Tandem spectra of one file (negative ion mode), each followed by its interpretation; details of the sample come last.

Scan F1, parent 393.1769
55.019 | 6
57.035 | 3 = C3H5O-
59.014 | 59 = C2H3O2-
71.014 | 51 = C3H3O2-
72.993 | 2 = C2HO3-
73.030 | 29 = C3H5O2-
75.009 | 2 = C2H3O3-
83.014 | 10 = C4H3O2-
85.030 | 27 = C4H5O2-
87.009 | 3 = C3H3O3-
89.024 | 9 = C3H5O3-
95.014 | 3 = C5H3O2-
97.030 | 2 = C5H5O2-
99.009 | 10 = C4H3O3-
101.025 | 48 = C4H5O3-
102.028 | 1
113.025 | 20 = C5H5O3-
115.040 | 1
125.025 | 4 = C6H5O3-
129.019 | 2 = C5H5O4-
131.035 | 3 = C5H7O4-
143.035 | 2 = C6H7O4-
159.030 | 4 = C6H7O5-
161.046 | 21 = C6H9O5-
233.067 | 2 = C9H13O7-
261.134 | 78 = C12H21O6-
262.138 | 6
393.177 | 100 = C17H29O10- precursor
Best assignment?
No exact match. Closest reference: 1-Octen-3-yl primeveroside, C=CC(CCCCC)OC1OC(COC2OCC(O)C(O)C2O)C(O)C(O)C1O ([M-H]- 421.2079), shifted by -28.0313 (-C2H4). 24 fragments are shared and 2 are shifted. Likely C17H30O10, observed as [M-H]-. Collision energy 27.5.

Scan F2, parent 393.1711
57.034 | 3
59.014 | 4 = C2H3O2-
78.959 | 3
83.050 | 40 = C5H7O-
93.035 | 5 = C6H5O-
107.051 | 4 = C7H7O-
123.082 | 69 = C8H11O-
124.085 | 3
134.038 | 4
149.024 | 3
159.045 | 8 = C10H7O2-
161.025 | 5 = C9H5O3-
211.076 | 5 = C14H11O2-
213.092 | 6 = C14H13O2-
223.076 | 9 = C15H11O2-
225.092 | 50 = C15H13O2-
226.096 | 5
239.108 | 4 = C16H15O2-
251.071 | 4 = C16H11O3-
263.071 | 3
265.124 | 8 = C18H17O2-
281.083 | 3
291.104 | 6 = C19H15O3-
311.224 | 4
349.183 | 5
375.161 | 83 = C24H23O4- (loss of H2O)
376.163 | 15
393.172 | 100 = C24H25O5- precursor
Which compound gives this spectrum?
Likely formula C24H26O5 ([M-H]-, ion C24H25O5-). Estimated probability 1.00. Collision energy 27.5.

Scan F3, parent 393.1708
57.034 | 2
59.014 | 2
67.019 | 2
83.050 | 49 = C5H7O-
93.034 | 6 = C6H5O-
107.050 | 7 = C7H7O-
119.050 | 4 = C8H7O-
121.030 | 4 = C7H5O2-
121.066 | 3
123.082 | 81 = C8H11O-
124.085 | 5
134.038 | 2
137.025 | 2
149.025 | 5 = C8H5O3-
161.025 | 5 = C9H5O3-
183.082 | 3
213.092 | 7 = C14H13O2-
225.092 | 58 = C15H13O2-
226.096 | 6
239.072 | 2
239.107 | 4
251.071 | 2
265.123 | 10 = C18H17O2-
281.082 | 3
291.103 | 7 = C19H15O3-
375.160 | 80 = C24H23O4- (loss of H2O)
376.164 | 12
393.171 | 100 = C24H25O5- precursor
What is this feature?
Likely formula C24H26O5 ([M-H]-, ion C24H25O5-). Estimated probability 1.00. Collision energy 27.5.

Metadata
Organism listed for the study: Amorpha fruticosa
Mass spectrometer: Q Exactive
Title: Reference metabolome of Amorpha fruticosa, several tissues, redundant spectra removed
